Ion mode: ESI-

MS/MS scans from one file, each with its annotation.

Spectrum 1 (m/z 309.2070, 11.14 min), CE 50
pico 99.0803 intens. 6; pico 137.0968 intens. 18 C9H13O- (loss of C9H16O3); pico 139.1127 intens. 6 C9H15O- (loss of C9H14O3); pico 153.0933 intens. 7; pico 155.1087 intens. 21 C9H15O2- (loss of C9H14O2); pico 156.1118 intens. 4; pico 165.1282 intens. 3; pico 171.1031 intens. 31 C9H15O3- (loss of C9H14O); pico 172.1053 intens. 6; pico 193.1237 intens. 22 C12H17O2- (loss of C6H12O2); pico 194.1282 intens. 4; pico 209.1215 intens. 3; pico 211.1350 intens. 4 C12H19O3- (loss of C6H10O); pico 212.1391 intens. 4; pico 247.2091 intens. 9; pico 248.2095 intens. 3; pico 263.2015 intens. 10 C17H27O2- (loss of CH2O2); pico 264.2079 intens. 3; pico 265.2184 intens. 5; pico 273.1867 intens. 5 C18H25O2- (loss of 2 H2O); pico 281.2144 intens. 6; pico 291.1970 intens. 100 C18H27O3- (loss of H2O); pico 292.2011 intens. 20; pico 293.2122 intens. 3; pico 309.2078 intens. 44 C18H29O4- precursor
Call: Composition C18H29O4-; not identified further.

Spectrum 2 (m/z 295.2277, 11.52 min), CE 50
pico 157.0866 intens. 57 C8H13O3- (loss of C10H18); pico 277.2169 intens. 100 C18H29O2- (loss of H2O); pico 278.2204 intens. 20; pico 295.2279 intens. 72 C18H31O3- precursor
Call: Composition C18H31O3-; not identified further. Class: Fatty Acyls.

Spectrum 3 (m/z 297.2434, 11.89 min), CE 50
pico 197.1555 intens. 1 C12H21O2- (loss of C6H12O); pico 261.2230 intens. 1 C18H29O- (loss of 2 H2O); pico 277.2192 intens. 1; pico 278.2191 intens. 1; pico 279.2330 intens. 14 C18H31O2- (loss of H2O); pico 280.2369 intens. 2; pico 295.2312 intens. 1; pico 297.2434 intens. 100 C18H33O3- precursor
Call: Composition C18H33O3-; not identified further.

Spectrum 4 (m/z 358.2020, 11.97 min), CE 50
pico 41.9982 intens. 1; pico 98.0015 intens. 1; pico 125.0136 intens. 1; pico 284.2016 intens. 2 C19H26NO- (loss of C2H2O3); pico 314.2127 intens. 2 C20H28NO2- (loss of CO2); pico 328.1919 intens. 32 C20H26NO3- (loss of CH2O); pico 329.1956 intens. 6; pico 358.2031 intens. 100 C21H28NO4- precursor
Call: Ion C21H28NO4-, likely [M-H]- of C21H29NO4; structure open.
Ranked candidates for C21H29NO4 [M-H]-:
CC=CC=CC=CCC(C)CCC=C(C)C(O)=C1C(=O)NC(CO)C1=O (0.39)
trichosetin, CC=CC1C=CC2CC(C)CCC2C1(C)C(O)=C1C(=O)C(CO)N=C1O (0.12)
not listed (0.49)

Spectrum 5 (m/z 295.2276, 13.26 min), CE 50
pico 141.1280 intens. 4 C9H17O- (loss of C9H14O2); pico 249.2220 intens. 23 C17H29O- (loss of CH2O2); pico 250.2258 intens. 4; pico 295.2269 intens. 100 C18H31O3- precursor
Call: Composition C18H31O3-; not identified further. Class: Fatty Acyls.
